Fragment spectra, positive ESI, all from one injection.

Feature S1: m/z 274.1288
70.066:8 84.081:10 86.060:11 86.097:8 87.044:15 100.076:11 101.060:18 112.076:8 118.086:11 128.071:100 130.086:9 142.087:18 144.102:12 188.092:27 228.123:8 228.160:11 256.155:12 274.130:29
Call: The ion is C12H20NO6+. (p = 0.99). Elutes at 32 s.
Annotated peaks: m/z 274.130 precursor; m/z 228.123 C11H18NO4+ loss of CH2O2; m/z 188.092 C8H14NO4+ loss of C4H6O2; m/z 144.102 C7H14NO2+; m/z 142.087 C7H12NO2+; m/z 130.086 C6H12NO2+; m/z 128.071 C6H10NO2+; m/z 118.086 C5H12NO2+; m/z 112.076 C6H10NO+; m/z 101.060 C5H9O2+; m/z 100.076 C5H10NO+; m/z 87.044 C4H7O2+; m/z 86.097 C5H12N+; m/z 86.060 C4H8NO+; m/z 84.081 C5H10N+; m/z 70.066 C4H8N+

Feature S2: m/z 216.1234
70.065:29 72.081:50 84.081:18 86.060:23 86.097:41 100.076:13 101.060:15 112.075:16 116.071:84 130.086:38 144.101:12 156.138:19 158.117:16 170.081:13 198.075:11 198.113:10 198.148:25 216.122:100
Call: C10H18NO4+; most likely C10H17NO4 as [M+H]+. No structure assigned. (p = 0.97). Elutes at 34 s.
Candidates for C10H17NO4 [M+H]+, with the chance of each: 1-(2-hydroxy-3-methylbutanoyl)pyrrolidine-2-carboxylic acid, CC(C)C(O)C(=O)N1CCCC1C(=O)O, p=0.14; CC(O)C(C)C(=O)N1CCCC1C(=O)O (in silico), p=0.05; 3-hydroxypentanoyl proline, CCC(O)CC(=O)N1CCCC1C(=O)O (in silico), p=0.05; 3-methyl-2-(4-oxopentanoylamino)butanoic acid, CC(=O)CCC(=O)NC(C(=O)O)C(C)C, p=0.04; none of these, p=0.72
Annotated peaks: m/z 216.122 precursor; m/z 198.113 C10H16NO3+ loss of H2O; m/z 170.081 C8H12NO3+ loss of C2H6O; m/z 158.117 C8H16NO2+ loss of C2H2O2; m/z 130.086 C6H12NO2+ loss of C4H6O2; m/z 116.071 C5H10NO2+; m/z 112.075 C6H10NO+; m/z 101.060 C5H9O2+; m/z 100.076 C5H10NO+; m/z 86.097 C5H12N+; m/z 86.060 C4H8NO+; m/z 84.081 C5H10N+; m/z 72.081 C4H10N+; m/z 70.065 C4H8N+

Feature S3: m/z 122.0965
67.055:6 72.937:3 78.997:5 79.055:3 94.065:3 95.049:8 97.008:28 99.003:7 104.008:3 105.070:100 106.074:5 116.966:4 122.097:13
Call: The ion is C8H12N+. (p = 1.00). Elutes at 38 s.
Annotated peaks: m/z 122.097 precursor; m/z 105.070 C8H9+ loss of NH3; m/z 67.055 C5H7+ loss of C3H5N

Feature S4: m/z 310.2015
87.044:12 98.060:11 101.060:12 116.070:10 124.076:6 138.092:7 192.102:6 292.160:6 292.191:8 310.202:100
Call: The ion is C17H28NO4+. (p = 0.97). Elutes at 39 s.
Candidates for C17H27NO4 [M+H]+, with the chance of each: Cyclizidine C, CC(C=CC1CC1)=CC1C(O)C(C)(O)C2C(O)C(O)CCN12, p=0.47; none of these, p=0.53
Annotated peaks: m/z 310.202 precursor; m/z 292.191 C17H26NO3+ loss of H2O; m/z 192.102 C11H14NO2+; m/z 138.092 C8H12NO+; m/z 124.076 C7H10NO+; m/z 116.070 C5H10NO2+; m/z 101.060 C5H9O2+; m/z 98.060 C5H8NO+; m/z 87.044 C4H7O2+

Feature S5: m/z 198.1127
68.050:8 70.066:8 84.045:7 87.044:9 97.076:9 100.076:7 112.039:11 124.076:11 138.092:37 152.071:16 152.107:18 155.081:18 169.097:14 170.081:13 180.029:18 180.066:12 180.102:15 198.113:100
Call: The ion is C10H16NO3+. (p = 0.99). Elutes at 39 s.
Candidates for C10H15NO3 [M+H]+, with the chance of each: Mutanocyclin, CC(=O)C1=C(O)C(CC(C)C)NC1=O, p=0.11; 3-ethyl-2-pentan-3-ylidene-1,3-oxazolidine-4,5-dione, CCC(CC)=C1OC(=O)C(=O)N1CC, p=0.03; none of these, p=0.86
Annotated peaks: m/z 198.113 precursor; m/z 180.102 C10H14NO2+ loss of H2O; m/z 170.081 C8H12NO3+ loss of C2H4; m/z 152.107 C9H14NO+ loss of CH2O2; m/z 152.071 C8H10NO2+ loss of C2H6O; m/z 138.092 C8H12NO+ loss of C2H4O2; m/z 124.076 C7H10NO+ loss of C3H6O2; m/z 112.039 C5H6NO2+ loss of C5H10O; m/z 100.076 C5H10NO+ loss of C5H6O2; m/z 87.044 C4H7O2+; m/z 84.045 C4H6NO+; m/z 70.066 C4H8N+; m/z 68.050 C4H6N+

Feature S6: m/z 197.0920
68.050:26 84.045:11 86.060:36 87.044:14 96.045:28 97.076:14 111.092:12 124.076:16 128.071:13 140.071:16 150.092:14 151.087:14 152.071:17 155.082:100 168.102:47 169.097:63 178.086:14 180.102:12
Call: The ion is C9H13N2O3+. (p = 0.93). Elutes at 40 s.
Annotated peaks: m/z 169.097 C8H13N2O2+ loss of CO; m/z 155.082 C7H11N2O2+ loss of C2H2O; m/z 152.071 C8H10NO2+ loss of CH3NO; m/z 151.087 C8H11N2O+ loss of CH2O2; m/z 140.071 C7H10NO2+ loss of C2H3NO; m/z 128.071 C6H10NO2+ loss of C3H3NO; m/z 124.076 C7H10NO+ loss of C2H3NO2; m/z 111.092 C6H11N2+ loss of C3H2O3; m/z 97.076 C5H9N2+; m/z 96.045 C5H6NO+; m/z 87.044 C4H7O2+; m/z 86.060 C4H8NO+; m/z 84.045 C4H6NO+; m/z 68.050 C4H6N+

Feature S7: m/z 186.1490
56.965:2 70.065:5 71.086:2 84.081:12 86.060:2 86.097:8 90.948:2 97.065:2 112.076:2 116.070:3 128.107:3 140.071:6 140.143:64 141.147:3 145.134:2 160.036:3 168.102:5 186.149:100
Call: C10H20NO2+; most likely C10H19NO2 as [M+H]+. No structure assigned. Likely class: Carboxylic acids and derivatives. (p = 0.94). Elutes at 44 s.
Annotated peaks: m/z 186.149 precursor; m/z 140.143 C9H18N+ loss of CH2O2; m/z 128.107 C7H14NO+ loss of C3H6O; m/z 116.070 C5H10NO2+ loss of C5H10; m/z 86.097 C5H12N+; m/z 84.081 C5H10N+; m/z 70.065 C4H8N+

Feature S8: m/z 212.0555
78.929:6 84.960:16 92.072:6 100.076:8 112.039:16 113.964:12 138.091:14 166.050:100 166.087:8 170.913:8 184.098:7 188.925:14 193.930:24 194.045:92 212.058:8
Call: C9H10NO5+; most likely C9H9NO5 as [M+H]+. No structure assigned. (p = 0.97). Elutes at 51 s.
Candidates for C9H9NO5 [M+H]+, with the chance of each: DIMBOA, COc1ccc2c(c1)OC(O)C(=O)N2O, p=0.35; 4-(3,5-dihydroxy-2-pyridinyl)-4-oxobutanoic acid, O=C(O)CCC(=O)c1ncc(O)cc1O, p=0.04; O=C(O)CNc1cc(C(=O)O)ccc1O (in silico), p=0.03; none of these, p=0.58
Annotated peaks: m/z 212.058 precursor; m/z 194.045 C9H8NO4+ loss of H2O; m/z 166.050 C8H8NO3+ loss of CH2O2; m/z 112.039 C5H6NO2+

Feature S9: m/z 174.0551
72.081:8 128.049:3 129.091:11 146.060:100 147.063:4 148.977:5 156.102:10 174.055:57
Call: C10H8NO2+; most likely C10H7NO2 as [M+H]+. No structure assigned. (p = 0.96). Elutes at 62 s.
Candidates for C10H7NO2 [M+H]+, with the chance of each: 2-quinolinecarboxylic acid, O=C(O)c1ccc2ccccc2n1, p=0.24; none of these, p=0.76
Annotated peaks: m/z 174.055 precursor; m/z 146.060 C9H8NO+ loss of CO

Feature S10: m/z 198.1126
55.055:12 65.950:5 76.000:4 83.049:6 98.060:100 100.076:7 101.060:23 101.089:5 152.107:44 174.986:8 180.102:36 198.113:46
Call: The ion is C10H16NO3+. (p = 1.00). Elutes at 69 s.
Candidates for C10H15NO3 [M+H]+, with the chance of each: 5-(pent-4-ynoylamino)pentanoic acid, C#CCCC(=O)NCCCCC(=O)O, p=0.24; none of these, p=0.76
Annotated peaks: m/z 198.113 precursor; m/z 180.102 C10H14NO2+ loss of H2O; m/z 152.107 C9H14NO+ loss of CH2O2; m/z 101.060 C5H9O2+ loss of C5H7NO; m/z 100.076 C5H10NO+ loss of C5H6O2; m/z 98.060 C5H8NO+; m/z 83.049 C5H7O+; m/z 55.055 C4H7+

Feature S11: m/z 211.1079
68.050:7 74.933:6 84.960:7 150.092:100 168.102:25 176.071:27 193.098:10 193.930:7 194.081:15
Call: C10H15N2O3+; most likely C10H14N2O3 as [M+H]+. No structure assigned. (p = 0.96). Elutes at 108 s.
Candidates for C10H14N2O3 [M+H]+, with the chance of each: NC(=O)c1ccn(CCCCC(=O)O)c1 (in silico), p=0.10; none of these, p=0.90
Annotated peaks: m/z 194.081 C10H12NO3+ loss of NH3; m/z 193.098 C10H13N2O2+ loss of H2O; m/z 176.071 C10H10NO2+ loss of H2O + NH3; m/z 168.102 C9H14NO2+ loss of HNCO; m/z 150.092 C9H12NO+ loss of CH3NO2; m/z 68.050 C4H6N+

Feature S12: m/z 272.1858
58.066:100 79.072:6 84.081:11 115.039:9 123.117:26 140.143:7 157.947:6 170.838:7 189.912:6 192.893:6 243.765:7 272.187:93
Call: C14H26NO4+; most likely C14H25NO4 as [M+H]+. No structure assigned. Likely class: Fatty Acyls. (p = 0.95). Elutes at 129 s.
Candidates for C14H25NO4 [M+H]+, with the chance of each: COC(=O)CCC(=O)OC1CC(C)(C)NC(C)(C)C1, p=0.25; CC1(C)CC(OC(=O)CCCC(=O)O)CC(C)(C)N1, p=0.23; CC(CC(=O)OC1CC(C)(C)NC(C)(C)C1)C(=O)O, p=0.04; none of these, p=0.48
Annotated peaks: m/z 272.187 precursor; m/z 140.143 C9H18N+; m/z 123.117 C9H15+; m/z 115.039 C5H7O3+; m/z 84.081 C5H10N+; m/z 58.066 C3H8N+

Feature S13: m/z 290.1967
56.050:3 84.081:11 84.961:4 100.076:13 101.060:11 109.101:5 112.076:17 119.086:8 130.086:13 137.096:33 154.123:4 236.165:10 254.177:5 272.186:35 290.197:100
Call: C14H28NO5+; most likely C14H27NO5 as [M+H]+. No structure assigned. (p = 0.99). Elutes at 130 s.
Annotated peaks: m/z 290.197 precursor; m/z 272.186 C14H26NO4+ loss of H2O; m/z 236.165 C14H22NO2+ loss of 3 H2O; m/z 154.123 C9H16NO+; m/z 137.096 C9H13O+; m/z 130.086 C6H12NO2+; m/z 119.086 C9H11+; m/z 112.076 C6H10NO+; m/z 109.101 C8H13+; m/z 101.060 C5H9O2+; m/z 100.076 C5H10NO+; m/z 84.081 C5H10N+; m/z 56.050 C3H6N+

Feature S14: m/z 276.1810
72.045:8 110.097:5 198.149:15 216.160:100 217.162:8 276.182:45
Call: C13H26NO5+; most likely C13H25NO5 as [M+H]+. No structure assigned. (p = 0.96). Elutes at 130 s.
Annotated peaks: m/z 276.182 precursor; m/z 216.160 C11H22NO3+ loss of C2H4O2; m/z 198.149 C11H20NO2+ loss of C2H6O3; m/z 110.097 C7H12N+; m/z 72.045 C3H6NO+

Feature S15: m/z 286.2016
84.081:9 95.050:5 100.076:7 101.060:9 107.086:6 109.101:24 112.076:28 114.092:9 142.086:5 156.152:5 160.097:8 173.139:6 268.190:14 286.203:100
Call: The ion is C15H28NO4+. (p = 1.00). Elutes at 137 s.
Annotated peaks: m/z 286.203 precursor; m/z 160.097 C7H14NO3+; m/z 142.086 C7H12NO2+; m/z 114.092 C6H12NO+; m/z 112.076 C6H10NO+; m/z 109.101 C8H13+; m/z 107.086 C8H11+; m/z 101.060 C5H9O2+; m/z 100.076 C5H10NO+; m/z 95.050 C6H7O+; m/z 84.081 C5H10N+

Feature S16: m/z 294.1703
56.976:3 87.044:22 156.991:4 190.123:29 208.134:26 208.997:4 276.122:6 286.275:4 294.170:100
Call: The ion is C16H24NO4+. (p = 0.98). Elutes at 139 s.
Annotated peaks: m/z 294.170 precursor; m/z 208.134 C12H18NO2+ loss of C4H6O2; m/z 190.123 C12H16NO+; m/z 87.044 C4H7O2+

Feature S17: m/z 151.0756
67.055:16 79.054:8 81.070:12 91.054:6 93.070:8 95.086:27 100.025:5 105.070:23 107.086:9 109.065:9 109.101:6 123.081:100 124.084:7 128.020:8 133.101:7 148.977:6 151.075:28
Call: The ion is C9H11O2+. (p = 1.00). Elutes at 139 s.
Annotated peaks: m/z 151.075 precursor; m/z 123.081 C8H11O+ loss of CO; m/z 109.065 C7H9O+ loss of C2H2O; m/z 107.086 C8H11+ loss of CO2; m/z 105.070 C8H9+ loss of CH2O2; m/z 95.086 C7H11+ loss of C2O2; m/z 93.070 C7H9+ loss of C2H2O2; m/z 91.054 C7H7+ loss of C2H4O2; m/z 81.070 C6H9+ loss of C3H2O2; m/z 79.054 C6H7+ loss of C3H4O2; m/z 67.055 C5H7+ loss of C4H4O2

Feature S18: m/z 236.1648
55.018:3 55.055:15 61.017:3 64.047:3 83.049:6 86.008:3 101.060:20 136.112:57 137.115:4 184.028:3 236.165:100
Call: The ion is C14H22NO2+. (p = 1.00). Elutes at 145 s.
Annotated peaks: m/z 236.165 precursor; m/z 136.112 C9H14N+; m/z 101.060 C5H9O2+; m/z 83.049 C5H7O+; m/z 55.055 C4H7+; m/z 55.018 C3H3O+

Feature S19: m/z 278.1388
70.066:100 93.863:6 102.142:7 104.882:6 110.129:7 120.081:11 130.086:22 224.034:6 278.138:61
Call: The ion is C15H20NO4+. (p = 0.99). Elutes at 146 s.
Annotated peaks: m/z 278.138 precursor; m/z 130.086 C6H12NO2+; m/z 120.081 C8H10N+; m/z 70.066 C4H8N+

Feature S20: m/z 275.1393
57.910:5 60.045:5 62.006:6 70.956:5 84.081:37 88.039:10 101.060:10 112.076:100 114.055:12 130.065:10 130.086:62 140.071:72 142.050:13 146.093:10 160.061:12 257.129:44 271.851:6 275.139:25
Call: C15H19N2O3+; most likely C15H18N2O3 as [M+H]+. No structure assigned. (p = 0.95). Elutes at 147 s.
Candidates for C15H18N2O3 [M+H]+, with the chance of each: O=C(O)CCCCNCC(=O)c1c[nH]c2ccccc12 (in silico), p=0.10; none of these, p=0.90
Annotated peaks: m/z 275.139 precursor; m/z 257.129 C15H17N2O2+ loss of H2O; m/z 142.050 C6H8NO3+; m/z 140.071 C7H10NO2+; m/z 130.086 C6H12NO2+; m/z 130.065 C9H8N+; m/z 114.055 C5H8NO2+; m/z 112.076 C6H10NO+; m/z 101.060 C5H9O2+; m/z 88.039 C3H6NO2+; m/z 84.081 C5H10N+; m/z 60.045 C2H6NO+

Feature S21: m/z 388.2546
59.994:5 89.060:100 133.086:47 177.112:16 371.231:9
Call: [M+NH4]+ of C16H34O9: Octaethylene glycol, OCCOCCOCCOCCOCCOCCOCCOCCO. (p = 0.91). Elutes at 147 s.
Candidates for C16H34O9 [M+NH4]+, with the chance of each: Octaethylene glycol, OCCOCCOCCOCCOCCOCCOCCOCCO, p=0.91; none of these, p=0.09
Annotated peaks: m/z 177.112 C8H17O4+ (*CCOCCOCCOCCO); m/z 133.086 C6H13O3+ (*CCOCCOCCO); m/z 89.060 C4H9O2+ (*CCOCCO)

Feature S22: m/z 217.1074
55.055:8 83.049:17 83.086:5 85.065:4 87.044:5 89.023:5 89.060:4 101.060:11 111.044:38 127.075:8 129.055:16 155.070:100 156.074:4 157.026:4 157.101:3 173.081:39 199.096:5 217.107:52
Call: The ion is C10H17O5+. (p = 0.99). Elutes at 161 s.
Annotated peaks: m/z 217.107 precursor; m/z 199.096 C10H15O4+ loss of H2O; m/z 173.081 C8H13O4+ loss of C2H4O; m/z 155.070 C8H11O3+ loss of C2H6O2; m/z 129.055 C6H9O3+ loss of C4H8O2; m/z 127.075 C7H11O2+ loss of C3H6O3; m/z 111.044 C6H7O2+; m/z 101.060 C5H9O2+; m/z 89.060 C4H9O2+; m/z 89.023 C3H5O3+; m/z 87.044 C4H7O2+; m/z 85.065 C5H9O+; m/z 83.086 C6H11+; m/z 83.049 C5H7O+; m/z 55.055 C4H7+

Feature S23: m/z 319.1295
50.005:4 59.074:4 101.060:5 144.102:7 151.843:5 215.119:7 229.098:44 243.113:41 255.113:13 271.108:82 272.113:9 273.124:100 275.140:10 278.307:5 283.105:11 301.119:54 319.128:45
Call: C16H19N2O5+; most likely C16H18N2O5 as [M+H]+. No structure assigned. (p = 0.81). Elutes at 164 s.
Annotated peaks: m/z 319.128 precursor; m/z 301.119 C16H17N2O4+ loss of H2O; m/z 275.140 C15H19N2O3+ loss of CO2; m/z 273.124 C15H17N2O3+ loss of CH2O2; m/z 271.108 C15H15N2O3+ loss of CH4O2; m/z 255.113 C15H15N2O2+ loss of CH2O2 + H2O; m/z 243.113 C14H15N2O2+ loss of C2H4O3; m/z 229.098 C13H13N2O2+ loss of C3H6O3; m/z 215.119 C13H15N2O+; m/z 144.102 C7H14NO2+; m/z 101.060 C5H9O2+

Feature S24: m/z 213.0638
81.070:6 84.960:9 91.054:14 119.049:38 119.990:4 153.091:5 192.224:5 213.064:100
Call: The ion is C10H10N2NaO2+. This ion alone may not settle the call. (p = 0.91). Elutes at 170 s.
Annotated peaks: m/z 213.064 precursor; m/z 119.049 C8H7O+ loss of C2H3N2NaO; m/z 91.054 C7H7+; m/z 81.070 C6H9+

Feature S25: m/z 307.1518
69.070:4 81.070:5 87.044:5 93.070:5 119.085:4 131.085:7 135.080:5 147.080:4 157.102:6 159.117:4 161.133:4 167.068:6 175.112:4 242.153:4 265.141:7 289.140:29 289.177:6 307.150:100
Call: C15H24NaO5+; most likely C15H24O5 as [M+Na]+. No structure assigned. (p = 0.96). Elutes at 174 s.
Annotated peaks: m/z 307.150 precursor; m/z 289.140 C15H22NaO4+ loss of H2O; m/z 265.141 C13H22NaO4+ loss of C2H2O; m/z 175.112 C12H15O+; m/z 167.068 C7H12NaO3+; m/z 161.133 C12H17+; m/z 159.117 C12H15+; m/z 157.102 C12H13+; m/z 147.080 C10H11O+; m/z 135.080 C9H11O+; m/z 131.085 C10H11+; m/z 119.085 C9H11+; m/z 93.070 C7H9+; m/z 87.044 C4H7O2+; m/z 81.070 C6H9+; m/z 69.070 C5H9+

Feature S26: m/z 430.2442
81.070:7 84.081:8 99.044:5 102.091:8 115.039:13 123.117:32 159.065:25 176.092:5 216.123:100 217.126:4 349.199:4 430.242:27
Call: The ion is C21H36NO8+. Likely class: Carboxylic acids and derivatives. (p = 0.99). Elutes at 185 s.
Annotated peaks: m/z 430.242 precursor; m/z 216.123 C10H18NO4+; m/z 176.092 C7H14NO4+; m/z 159.065 C7H11O4+; m/z 123.117 C9H15+; m/z 115.039 C5H7O3+; m/z 102.091 C5H12NO+; m/z 99.044 C5H7O2+; m/z 84.081 C5H10N+; m/z 81.070 C6H9+

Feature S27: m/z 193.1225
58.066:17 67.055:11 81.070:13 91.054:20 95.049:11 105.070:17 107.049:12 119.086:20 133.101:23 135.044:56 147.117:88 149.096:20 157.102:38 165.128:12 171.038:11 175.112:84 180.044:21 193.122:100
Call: The ion is C12H17O2+. (p = 1.00). Elutes at 189 s.
Annotated peaks: m/z 193.122 precursor; m/z 175.112 C12H15O+ loss of H2O; m/z 165.128 C11H17O+ loss of CO; m/z 157.102 C12H13+ loss of 2 H2O; m/z 149.096 C10H13O+ loss of C2H4O; m/z 147.117 C11H15+ loss of CH2O2; m/z 135.044 C8H7O2+ loss of C4H10; m/z 133.101 C10H13+ loss of C2H4O2; m/z 119.086 C9H11+ loss of C3H6O2; m/z 107.049 C7H7O+ loss of C5H10O; m/z 105.070 C8H9+ loss of C4H8O2; m/z 95.049 C6H7O+ loss of C6H10O; m/z 91.054 C7H7+; m/z 81.070 C6H9+; m/z 67.055 C5H7+

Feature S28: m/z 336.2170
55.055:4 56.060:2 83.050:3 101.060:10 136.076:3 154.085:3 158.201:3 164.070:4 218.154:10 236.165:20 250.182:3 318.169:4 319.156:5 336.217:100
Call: The ion is C19H30NO4+. (p = 0.99). Elutes at 190 s.
Annotated peaks: m/z 336.217 precursor; m/z 236.165 C14H22NO2+; m/z 218.154 C14H20NO+; m/z 164.070 C9H10NO2+; m/z 136.076 C8H10NO+; m/z 101.060 C5H9O2+; m/z 83.050 C5H7O+; m/z 55.055 C4H7+

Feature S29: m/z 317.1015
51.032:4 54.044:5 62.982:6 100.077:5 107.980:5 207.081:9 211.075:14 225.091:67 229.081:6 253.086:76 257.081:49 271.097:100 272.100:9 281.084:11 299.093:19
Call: C17H17O6+; most likely C17H16O6 as [M+H]+. No structure assigned. (p = 0.96). Elutes at 193 s.
Candidates for C17H16O6 [M+H]+, with the chance of each: O=C(O)Cc1cc(Cc2ccc(O)c(CC(=O)O)c2)ccc1O, p=0.10; CC1(C)OC(CC(=O)O)CC2=C1C(=O)c1c(O)cccc1C2=O, p=0.06; none of these, p=0.84
Annotated peaks: m/z 299.093 C17H15O5+ loss of H2O; m/z 271.097 C16H15O4+ loss of CH2O2; m/z 257.081 C15H13O4+ loss of C2H4O2; m/z 253.086 C16H13O3+ loss of CH2O2 + H2O; m/z 225.091 C15H13O2+ loss of C2H4O4; m/z 211.075 C14H11O2+; m/z 207.081 C15H11O+

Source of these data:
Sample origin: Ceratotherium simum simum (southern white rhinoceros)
MS platform: Q Exactive
Health: healthy
Extract: methanol-water (1:1)
Latitude and longitude as deposited: 32.88 N, 117.23 W
Sex: female
Method: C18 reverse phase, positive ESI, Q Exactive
Setting: zoo
Material: feces
Project: SD Zoo - Rhino fecal samples 2019
Accession: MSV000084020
